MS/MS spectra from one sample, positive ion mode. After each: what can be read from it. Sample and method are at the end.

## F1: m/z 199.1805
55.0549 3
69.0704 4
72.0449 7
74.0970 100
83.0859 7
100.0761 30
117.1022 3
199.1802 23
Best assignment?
Ion C11H23N2O+, likely [M+H]+ of C11H22N2O; structure open. Likely class: Organic carbonic acids and derivatives. Estimated probability 0.96. RT 302 s.
Peak assignments: 69.0704: C5H9+ loss of C6H14N2O; 72.0449: C3H6NO+ loss of C8H17N; 74.0970: C4H12N+ loss of C7H11NO; 83.0859: C6H11+ loss of C5H12N2O; 100.0761: C5H10NO+ loss of C6H13N; 199.1802: C11H23N2O+ precursor
Structure candidates for C11H22N2O [M+H]+, most likely first: 3-cyclohexyl-1,1-diethylurea, CCN(CC)C(=O)NC1CCCCC1 0.20; other 0.80

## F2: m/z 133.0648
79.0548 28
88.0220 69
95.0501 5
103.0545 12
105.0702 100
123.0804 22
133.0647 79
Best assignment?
Ion formula C9H9O+; adduct and structure open. Estimated probability 1.00. RT 305 s.
Peak assignments: 79.0548: C6H7+ loss of C3H2O; 95.0501: C6H7O+ loss of C3H2; 103.0545: C8H7+ loss of CH2O; 105.0702: C8H9+ loss of CO; 133.0647: C9H9O+ precursor

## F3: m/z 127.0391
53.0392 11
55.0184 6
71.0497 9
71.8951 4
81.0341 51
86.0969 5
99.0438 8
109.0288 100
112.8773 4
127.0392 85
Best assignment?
Ion formula C6H7O3+; adduct and structure open. Estimated probability 1.00. RT 307 s.
Peak assignments: 53.0392: C4H5+ loss of C2H2O3; 55.0184: C3H3O+ loss of C3H4O2; 71.0497: C4H7O+ loss of C2O2; 81.0341: C5H5O+ loss of CH2O2; 99.0438: C5H7O2+ loss of CO; 109.0288: C6H5O2+ loss of H2O; 127.0392: C6H7O3+ precursor

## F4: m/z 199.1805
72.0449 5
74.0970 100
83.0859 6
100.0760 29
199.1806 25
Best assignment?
Ion C11H23N2O+, likely [M+H]+ of C11H22N2O; structure open. Likely class: Organic carbonic acids and derivatives. Estimated probability 0.96. RT 307 s.
Peak assignments: 72.0449: C3H6NO+ loss of C8H17N; 74.0970: C4H12N+ loss of C7H11NO; 83.0859: C6H11+ loss of C5H12N2O; 100.0760: C5H10NO+ loss of C6H13N; 199.1806: C11H23N2O+ precursor
Structure candidates for C11H22N2O [M+H]+, most likely first: 3-cyclohexyl-1,1-diethylurea, CCN(CC)C(=O)NC1CCCCC1 0.20; other 0.80

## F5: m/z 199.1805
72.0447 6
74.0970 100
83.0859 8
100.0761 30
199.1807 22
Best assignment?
Ion C11H23N2O+, likely [M+H]+ of C11H22N2O; structure open. Likely class: Organic carbonic acids and derivatives. Estimated probability 0.96. RT 312 s.
Peak assignments: 72.0447: C3H6NO+ loss of C8H17N; 74.0970: C4H12N+ loss of C7H11NO; 83.0859: C6H11+ loss of C5H12N2O; 100.0761: C5H10NO+ loss of C6H13N; 199.1807: C11H23N2O+ precursor
Structure candidates for C11H22N2O [M+H]+, most likely first: 3-cyclohexyl-1,1-diethylurea, CCN(CC)C(=O)NC1CCCCC1 0.20; other 0.80

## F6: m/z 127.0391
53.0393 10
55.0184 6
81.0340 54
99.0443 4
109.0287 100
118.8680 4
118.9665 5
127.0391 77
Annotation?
Ion formula C6H7O3+; adduct and structure open. Estimated probability 1.00. RT 312 s.
Peak assignments: 53.0393: C4H5+ loss of C2H2O3; 55.0184: C3H3O+ loss of C3H4O2; 81.0340: C5H5O+ loss of CH2O2; 99.0443: C5H7O2+ loss of CO; 109.0287: C6H5O2+ loss of H2O; 127.0391: C6H7O3+ precursor

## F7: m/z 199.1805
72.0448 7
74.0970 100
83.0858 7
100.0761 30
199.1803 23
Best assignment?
Ion C11H23N2O+, likely [M+H]+ of C11H22N2O; structure open. Likely class: Organic carbonic acids and derivatives. Estimated probability 0.96. RT 317 s.
Peak assignments: 72.0448: C3H6NO+ loss of C8H17N; 74.0970: C4H12N+ loss of C7H11NO; 83.0858: C6H11+ loss of C5H12N2O; 100.0761: C5H10NO+ loss of C6H13N; 199.1803: C11H23N2O+ precursor
Structure candidates for C11H22N2O [M+H]+, most likely first: 3-cyclohexyl-1,1-diethylurea, CCN(CC)C(=O)NC1CCCCC1 0.20; other 0.80

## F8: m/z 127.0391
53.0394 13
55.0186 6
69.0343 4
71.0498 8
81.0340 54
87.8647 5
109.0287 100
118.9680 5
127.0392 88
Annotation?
Ion formula C6H7O3+; adduct and structure open. Estimated probability 1.00. RT 318 s.
Peak assignments: 53.0394: C4H5+ loss of C2H2O3; 55.0186: C3H3O+ loss of C3H4O2; 69.0343: C4H5O+ loss of C2H2O2; 71.0498: C4H7O+ loss of C2O2; 81.0340: C5H5O+ loss of CH2O2; 109.0287: C6H5O2+ loss of H2O; 127.0392: C6H7O3+ precursor

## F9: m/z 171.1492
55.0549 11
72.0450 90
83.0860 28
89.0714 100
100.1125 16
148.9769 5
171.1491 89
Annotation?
Ion C9H19N2O+, likely [M+H]+ of C9H18N2O; structure open. Estimated probability 0.90. RT 319 s.
Peak assignments: 55.0549: C4H7+ loss of C5H12N2O; 72.0450: C3H6NO+ loss of C6H13N; 83.0860: C6H11+ loss of C3H8N2O; 89.0714: C3H9N2O+ loss of C6H10; 100.1125: C6H14N+ loss of C3H5NO; 171.1491: C9H19N2O+ precursor
Structure candidates for C9H18N2O [M+H]+, most likely first: 3-Cyclohexyl-1,1-dimethylurea, CN(C)C(=O)NC1CCCCC1 0.28; other 0.72

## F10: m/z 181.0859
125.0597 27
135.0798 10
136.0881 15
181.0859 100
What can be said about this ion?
Ion C10H13O3+, likely [M+H]+ of C10H12O3; structure open. Estimated probability 0.95. RT 321 s.
Peak assignments: 125.0597: C7H9O2+ loss of C3H4O; 135.0798: C9H11O+ loss of CH2O2; 136.0881: C9H12O+•; 181.0859: C10H13O3+ precursor
Structure candidates, most likely first: Ethyl 4-methoxybenzoate, CCOC(=O)c1ccc(OC)cc1 as [M+H]+ 0.28; Guaifenesin, COc1ccccc1OCC(O)CO as [M+H-H2O]+ 0.06; 6,6-dimethyl-2-prop-2-ynoxy-2H-pyran-5-one, C#CCOC1C=CC(=O)C(C)(C)O1 as [M+H]+ 0.05; other 0.61

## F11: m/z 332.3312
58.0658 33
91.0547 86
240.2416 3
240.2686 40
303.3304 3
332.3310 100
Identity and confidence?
Benzyl-dimethyl-tetradecylammonium, CCCCCCCCCCCCCC[N+](C)(C)Cc1ccccc1 or a close isomer (C23H42N, [M]+). Likely class: Benzene and substituted derivatives. Estimated probability 0.96. RT 322 s.
Peak assignments: 58.0658: C3H8N+; 91.0547: C7H7+; 240.2686: C16H34N+ loss of C7H8; 332.3310: C23H42N+ precursor
Structure candidates for C23H42N [M]+, most likely first: Benzyl-dimethyl-tetradecylammonium, CCCCCCCCCCCCCC[N+](C)(C)Cc1ccccc1 0.96; other 0.04

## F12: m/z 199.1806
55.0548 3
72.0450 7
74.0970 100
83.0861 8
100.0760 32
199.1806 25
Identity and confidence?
Ion C11H23N2O+, likely [M+H]+ of C11H22N2O; structure open. Likely class: Organic carbonic acids and derivatives. Estimated probability 0.96. RT 323 s.
Peak assignments: 72.0450: C3H6NO+ loss of C8H17N; 74.0970: C4H12N+ loss of C7H11NO; 83.0861: C6H11+ loss of C5H12N2O; 100.0760: C5H10NO+ loss of C6H13N; 199.1806: C11H23N2O+ precursor
Structure candidates for C11H22N2O [M+H]+, most likely first: 3-cyclohexyl-1,1-diethylurea, CCN(CC)C(=O)NC1CCCCC1 0.20; other 0.80

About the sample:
The study covers: Botrytis cinerea, Bacillus subtilis
Mass spectrometer: Q Exactive HF
Method: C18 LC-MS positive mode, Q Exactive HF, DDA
Title: Botrytis-Bacillus - Interaction
Accession: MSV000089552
